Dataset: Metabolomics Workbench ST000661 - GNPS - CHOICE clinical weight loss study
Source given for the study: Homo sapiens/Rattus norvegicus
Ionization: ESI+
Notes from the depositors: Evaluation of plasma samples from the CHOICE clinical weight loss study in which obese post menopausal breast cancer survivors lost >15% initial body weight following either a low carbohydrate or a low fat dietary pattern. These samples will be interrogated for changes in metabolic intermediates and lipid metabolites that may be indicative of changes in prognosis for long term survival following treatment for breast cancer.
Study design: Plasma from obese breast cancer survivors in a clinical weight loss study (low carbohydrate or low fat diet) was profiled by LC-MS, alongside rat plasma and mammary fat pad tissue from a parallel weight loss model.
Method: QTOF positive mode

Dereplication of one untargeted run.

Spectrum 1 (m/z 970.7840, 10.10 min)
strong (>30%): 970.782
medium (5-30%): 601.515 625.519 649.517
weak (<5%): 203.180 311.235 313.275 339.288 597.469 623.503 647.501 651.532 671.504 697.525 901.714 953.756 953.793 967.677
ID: [M+NH4]+ of TG 60:11, C63H100O6 (rule-based lipid annotation). Sum composition; the individual chains are not resolved.
Fragment ions: 203.180 C15H23+; 313.275 C19H37O3+; 597.469 C42H61O2+; 623.503 C41H67O4+; 625.519 C41H69O4+; 647.501 C43H67O4+; 649.517 C43H69O4+; 651.532 C43H71O4+; 671.504 C45H67O4+; 697.525 C47H69O4+; 953.756 C63H101O6+ (NH3 lost); 970.782 precursor

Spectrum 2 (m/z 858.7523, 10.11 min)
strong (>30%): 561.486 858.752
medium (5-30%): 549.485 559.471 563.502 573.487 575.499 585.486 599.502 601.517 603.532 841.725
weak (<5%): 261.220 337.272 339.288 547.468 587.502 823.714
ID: [M+NH4]+ of TG 51:4, C54H96O6 (rule-based lipid annotation).
Fragment ions: 261.220 C18H29O+; 339.288 C21H39O3+; 559.471 C36H63O4+; 561.486 C36H65O4+; 563.502 C36H67O4+; 573.487 C37H65O4+; 585.486 C38H65O4+; 587.502 C38H67O4+; 599.502 C39H67O4+; 601.517 C39H69O4+; 603.532 C39H71O4+; 823.714 C54H95O5+ (H2O + NH3 lost); 841.725 C54H97O6+ (NH3 lost); 858.752 precursor

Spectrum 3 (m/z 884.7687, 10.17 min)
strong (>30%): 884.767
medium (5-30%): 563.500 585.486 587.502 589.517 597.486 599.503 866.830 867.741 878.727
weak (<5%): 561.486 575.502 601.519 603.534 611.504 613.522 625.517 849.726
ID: triacylglycerol; TG 53:5; C56H98O6; [M+NH4]+.
Fragment ions: 561.486 C36H65O4+; 575.502 C37H67O4+; 585.486 C38H65O4+; 587.502 C38H67O4+; 589.517 C38H69O4+; 597.486 C39H65O4+; 599.503 C39H67O4+; 601.519 C39H69O4+; 603.534 C39H71O4+; 611.504 C40H67O4+; 613.522 C40H69O4+; 625.517 C41H69O4+; 867.741 C56H99O6+ (NH3 lost); 884.767 precursor

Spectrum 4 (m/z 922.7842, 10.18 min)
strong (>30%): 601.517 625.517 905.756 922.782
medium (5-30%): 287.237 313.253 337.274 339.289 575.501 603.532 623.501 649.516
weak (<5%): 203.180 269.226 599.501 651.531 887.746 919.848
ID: Lipid: TG 56:7 (C59H100O6, [M+NH4]+).
Fragment ions: 203.180 C15H23+; 269.226 C20H29+; 287.237 C20H31O+; 313.253 C22H33O+; 337.274 C21H37O3+; 339.289 C21H39O3+; 575.501 C37H67O4+; 599.501 C39H67O4+; 601.517 C39H69O4+; 623.501 C41H67O4+; 625.517 C41H69O4+; 649.516 C43H69O4+; 887.746 C59H99O5+ (H2O + NH3 lost); 905.756 C59H101O6+ (NH3 lost); 922.782 precursor

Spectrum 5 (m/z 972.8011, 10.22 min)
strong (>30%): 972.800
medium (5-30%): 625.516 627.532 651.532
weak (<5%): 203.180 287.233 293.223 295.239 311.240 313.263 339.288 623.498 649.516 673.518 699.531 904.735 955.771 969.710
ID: Composition C63H106NO6+; not identified further. Likely class: Glycerolipids.
Fragment ions: 203.180 C15H23+; 339.288 C21H39O3+; 625.516 C41H69O4+; 627.532 C41H71O4+; 649.516 C43H69O4+; 651.532 C43H71O4+; 673.518 C45H69O4+; 972.800 precursor

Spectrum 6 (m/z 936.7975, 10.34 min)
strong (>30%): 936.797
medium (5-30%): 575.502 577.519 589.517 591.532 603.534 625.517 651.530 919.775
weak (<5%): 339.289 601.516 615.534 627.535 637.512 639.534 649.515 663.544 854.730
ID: Level 3: TG 57:7 | C60H102O6 | [M+NH4]+.
Fragment ions: 339.289 C21H39O3+; 575.502 C37H67O4+; 577.519 C37H69O4+; 589.517 C38H69O4+; 591.532 C38H71O4+; 603.534 C39H71O4+; 615.534 C40H71O4+; 625.517 C41H69O4+; 627.535 C41H71O4+; 639.534 C42H71O4+; 854.730 C54H96NO6+ (C6H10 lost); 919.775 C60H103O6+ (NH3 lost); 936.797 precursor

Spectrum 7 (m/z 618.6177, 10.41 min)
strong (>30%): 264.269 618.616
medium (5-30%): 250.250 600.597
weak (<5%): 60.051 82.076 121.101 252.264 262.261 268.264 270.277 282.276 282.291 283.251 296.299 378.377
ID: [M+H-H2O]+ of Cer 18:1;O2/23:0, C41H81NO3 (rule-based lipid annotation). Double-bond positions are not determined.
Fragment ions: 121.101 C9H13+; 264.269 C18H34N+; 618.616 precursor

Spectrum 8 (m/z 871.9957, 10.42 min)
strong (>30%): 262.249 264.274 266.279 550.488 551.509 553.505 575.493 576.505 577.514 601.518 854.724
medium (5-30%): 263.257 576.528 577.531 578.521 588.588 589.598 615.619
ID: Unknown.

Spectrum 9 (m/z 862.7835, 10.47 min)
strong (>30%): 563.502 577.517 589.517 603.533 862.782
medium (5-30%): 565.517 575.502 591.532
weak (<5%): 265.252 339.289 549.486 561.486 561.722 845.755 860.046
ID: Level 3: TG 51:2 | C54H100O6 | [M+NH4]+. Only the total of carbons and double bonds is known.
Fragment ions: 563.502 C36H67O4+; 565.517 C36H69O4+; 575.502 C37H67O4+; 577.517 C37H69O4+; 589.517 C38H69O4+; 603.533 C39H71O4+; 862.782 precursor

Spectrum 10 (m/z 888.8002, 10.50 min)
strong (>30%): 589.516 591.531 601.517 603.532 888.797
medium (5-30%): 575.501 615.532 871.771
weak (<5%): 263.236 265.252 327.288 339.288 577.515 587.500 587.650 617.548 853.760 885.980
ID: Level 3: TG 53:3 | C56H102O6 | [M+NH4]+. Sum composition; the individual chains are not resolved.
Fragment ions: 575.501 C37H67O4+; 601.517 C39H69O4+; 615.532 C40H71O4+; 888.797 precursor

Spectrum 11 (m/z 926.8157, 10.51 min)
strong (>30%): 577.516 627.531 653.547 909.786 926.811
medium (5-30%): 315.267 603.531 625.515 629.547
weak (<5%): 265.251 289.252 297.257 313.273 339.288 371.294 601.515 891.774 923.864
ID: Level 4: C59H108NO6+.
Fragment ions: 297.257 C22H33+; 313.273 C19H37O3+; 315.267 C22H35O+; 339.288 C21H39O3+; 926.811 precursor

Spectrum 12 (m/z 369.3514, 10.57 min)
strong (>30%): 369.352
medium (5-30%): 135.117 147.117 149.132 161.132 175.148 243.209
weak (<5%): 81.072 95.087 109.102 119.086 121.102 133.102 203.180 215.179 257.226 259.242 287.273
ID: Composition C27H45+; not identified further.
Fragment ions: 109.102 C8H13+; 119.086 C9H11+; 121.102 C9H13+; 133.102 C10H13+; 135.117 C10H15+; 147.117 C11H15+; 149.132 C11H17+; 161.132 C12H17+; 175.148 C13H19+ (C14H26 lost); 203.180 C15H23+ (C12H22 lost); 215.179 C16H23+ (C11H22 lost); 257.226 C19H29+ (C8H16 lost); 259.242 C19H31+ (C8H14 lost); 287.273 C21H35+ (C6H10 lost); 369.352 precursor

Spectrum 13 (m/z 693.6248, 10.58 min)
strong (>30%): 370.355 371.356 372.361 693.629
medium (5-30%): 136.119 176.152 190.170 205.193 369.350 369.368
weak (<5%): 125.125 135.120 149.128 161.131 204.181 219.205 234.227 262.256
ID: Not annotated.

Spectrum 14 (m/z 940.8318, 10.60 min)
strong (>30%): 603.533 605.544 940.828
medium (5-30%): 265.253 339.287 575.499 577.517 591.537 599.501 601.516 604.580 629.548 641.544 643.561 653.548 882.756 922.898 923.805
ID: Level 3: TG 57:5 | C60H106O6 | [M+NH4]+.
Fragment ions: 265.253 C18H33O+; 577.517 C37H69O4+; 591.537 C38H71O4+; 599.501 C39H67O4+; 603.533 C39H71O4+; 629.548 C41H73O4+; 653.548 C43H73O4+; 882.756 C56H100NO6+ (C4H10 lost); 923.805 C60H107O6+ (NH3 lost); 940.828 precursor

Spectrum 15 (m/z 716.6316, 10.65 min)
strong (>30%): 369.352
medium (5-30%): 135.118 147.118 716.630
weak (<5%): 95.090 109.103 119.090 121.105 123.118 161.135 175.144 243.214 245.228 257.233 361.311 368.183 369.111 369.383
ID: Level 3: CE 22:5 | C49H78O2 | [M+NH4]+.
Fragment ions: 135.118 C10H15+; 147.118 C11H15+; 369.352 C27H45+; 716.630 precursor

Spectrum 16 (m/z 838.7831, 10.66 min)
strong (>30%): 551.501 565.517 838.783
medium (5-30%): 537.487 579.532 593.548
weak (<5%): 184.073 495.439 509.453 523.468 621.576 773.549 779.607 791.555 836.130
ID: Level 3: TG 49:0 | C52H100O6 | [M+NH4]+.
Fragment ions: 537.487 C34H65O4+; 551.501 C35H67O4+; 565.517 C36H69O4+; 593.548 C38H73O4+; 838.783 precursor

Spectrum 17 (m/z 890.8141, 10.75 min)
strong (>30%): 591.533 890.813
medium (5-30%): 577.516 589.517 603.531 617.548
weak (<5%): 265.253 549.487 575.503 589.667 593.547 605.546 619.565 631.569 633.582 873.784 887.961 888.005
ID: [M+NH4]+ of TG 53:2, C56H104O6 (rule-based lipid annotation).
Fragment ions: 589.517 C38H69O4+; 591.533 C38H71O4+; 617.548 C40H73O4+; 890.813 precursor

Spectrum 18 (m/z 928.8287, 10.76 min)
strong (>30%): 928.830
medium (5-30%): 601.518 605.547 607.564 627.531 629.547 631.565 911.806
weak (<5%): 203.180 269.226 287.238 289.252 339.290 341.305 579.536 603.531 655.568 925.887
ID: Lipid: TG 56:4 (C59H106O6, [M+NH4]+).
Fragment ions: 203.180 C15H23+; 269.226 C20H29+; 287.238 C20H31O+; 289.252 C20H33O+; 339.290 C21H39O3+; 341.305 C21H41O3+; 579.536 C37H71O4+; 601.518 C39H69O4+; 607.564 C39H75O4+; 631.565 C41H75O4+; 655.568 C43H75O4+; 911.806 C59H107O6+ (NH3 lost); 928.830 precursor

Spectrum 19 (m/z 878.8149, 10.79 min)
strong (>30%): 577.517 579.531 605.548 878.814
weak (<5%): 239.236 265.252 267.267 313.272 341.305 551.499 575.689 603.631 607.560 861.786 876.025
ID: Level 3: TG 52:1 | C55H104O6 | [M+NH4]+. Only the total of carbons and double bonds is known.
Fragment ions: 577.517 C37H69O4+; 605.548 C39H73O4+; 878.814 precursor

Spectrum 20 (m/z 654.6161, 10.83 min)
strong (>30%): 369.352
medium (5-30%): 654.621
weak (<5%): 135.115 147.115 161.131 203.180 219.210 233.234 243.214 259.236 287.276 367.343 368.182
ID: Level 3: CE 17:1 | C44H76O2 | [M+NH4]+. Double-bond position and branching are not determined.
Fragment ions: 369.352 C27H45+; 654.621 precursor

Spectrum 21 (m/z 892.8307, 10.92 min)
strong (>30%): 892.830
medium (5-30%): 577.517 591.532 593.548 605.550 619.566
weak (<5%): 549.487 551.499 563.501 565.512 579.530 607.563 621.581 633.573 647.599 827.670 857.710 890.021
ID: [M+NH4]+ of TG 53:1, C56H106O6 (rule-based lipid annotation).
Fragment ions: 577.517 C37H69O4+; 593.548 C38H73O4+; 605.550 C39H73O4+; 619.566 C40H75O4+; 621.581 C40H77O4+; 647.599 C42H79O4+; 892.830 precursor

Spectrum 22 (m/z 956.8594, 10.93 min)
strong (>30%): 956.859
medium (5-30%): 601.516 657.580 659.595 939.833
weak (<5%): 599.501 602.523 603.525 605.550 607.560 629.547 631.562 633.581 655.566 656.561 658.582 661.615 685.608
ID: Level 3: TG 58:4 | C61H110O6 | [M+NH4]+.
Fragment ions: 599.501 C39H67O4+; 603.525 C38H69NO4+•; 605.550 C39H73O4+; 633.581 C41H77O4+; 655.566 C43H75O4+; 656.561 C42H74NO4+; 657.580 C43H77O4+; 659.595 C43H79O4+; 661.615 C43H81O4+; 939.833 C61H111O6+ (NH3 lost); 956.859 precursor

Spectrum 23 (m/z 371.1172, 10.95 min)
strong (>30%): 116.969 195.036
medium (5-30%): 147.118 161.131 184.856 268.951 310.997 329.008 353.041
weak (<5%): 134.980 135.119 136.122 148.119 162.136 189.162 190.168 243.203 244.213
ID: No annotation.

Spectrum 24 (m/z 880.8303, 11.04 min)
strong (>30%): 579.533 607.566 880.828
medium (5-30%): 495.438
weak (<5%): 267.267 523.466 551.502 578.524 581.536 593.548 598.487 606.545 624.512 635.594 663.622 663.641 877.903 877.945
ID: triacylglycerol; TG 52:0; C55H106O6; [M+NH4]+.
Fragment ions: 551.502 C35H67O4+; 579.533 C37H71O4+; 593.548 C38H73O4+; 607.566 C39H75O4+; 880.828 precursor

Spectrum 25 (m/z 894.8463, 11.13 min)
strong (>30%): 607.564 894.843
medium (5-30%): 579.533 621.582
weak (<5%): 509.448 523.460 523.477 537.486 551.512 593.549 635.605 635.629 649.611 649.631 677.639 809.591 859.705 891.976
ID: Lipid: TG 53:0 (C56H108O6, [M+NH4]+). Only the total of carbons and double bonds is known.
Fragment ions: 537.486 C34H65O4+; 579.533 C37H71O4+; 593.549 C38H73O4+; 607.564 C39H75O4+; 621.582 C40H77O4+; 649.611 C42H81O4+; 894.843 precursor

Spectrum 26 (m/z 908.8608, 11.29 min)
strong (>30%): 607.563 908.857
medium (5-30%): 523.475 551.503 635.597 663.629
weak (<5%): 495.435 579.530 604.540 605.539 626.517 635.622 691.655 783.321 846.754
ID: Lipid: TG 54:0 (C57H110O6, [M+NH4]+). Only the total of carbons and double bonds is known.
Fragment ions: 523.475 C33H63O4+; 551.503 C35H67O4+; 635.597 C41H79O4+; 663.629 C43H83O4+; 908.857 precursor

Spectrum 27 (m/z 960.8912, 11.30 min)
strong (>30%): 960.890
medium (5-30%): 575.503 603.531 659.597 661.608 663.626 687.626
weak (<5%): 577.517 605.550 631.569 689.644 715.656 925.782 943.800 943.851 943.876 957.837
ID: [M+NH4]+ of TG 58:2, C61H114O6 (rule-based lipid annotation).
Fragment ions: 575.503 C37H67O4+; 577.517 C37H69O4+; 605.550 C39H73O4+; 659.597 C43H79O4+; 663.626 C43H83O4+; 687.626 C45H83O4+; 689.644 C45H85O4+; 960.890 precursor

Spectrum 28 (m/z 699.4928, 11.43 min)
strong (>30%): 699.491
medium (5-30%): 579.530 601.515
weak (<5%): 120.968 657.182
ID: Ion C37H73NaO8P+, likely [M+Na]+ of C37H73O8P; structure open.
Fragment ions: 120.968 C2H2O4P+; 579.530 C35H72NaO4+ (C2HO4P lost); 601.515 C37H70NaO4+ (H3PO4 lost); 699.491 precursor

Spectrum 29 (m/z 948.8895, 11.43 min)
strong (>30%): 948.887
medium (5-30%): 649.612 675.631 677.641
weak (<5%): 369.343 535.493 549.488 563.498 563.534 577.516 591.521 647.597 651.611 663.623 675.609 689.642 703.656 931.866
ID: [M+NH4]+ of TG 57:1, C60H114O6 (rule-based lipid annotation).
Fragment ions: 549.488 C35H65O4+; 647.597 C42H79O4+; 649.612 C42H81O4+; 675.631 C44H83O4+; 689.642 C45H85O4+; 931.866 C60H115O6+ (NH3 lost); 948.887 precursor
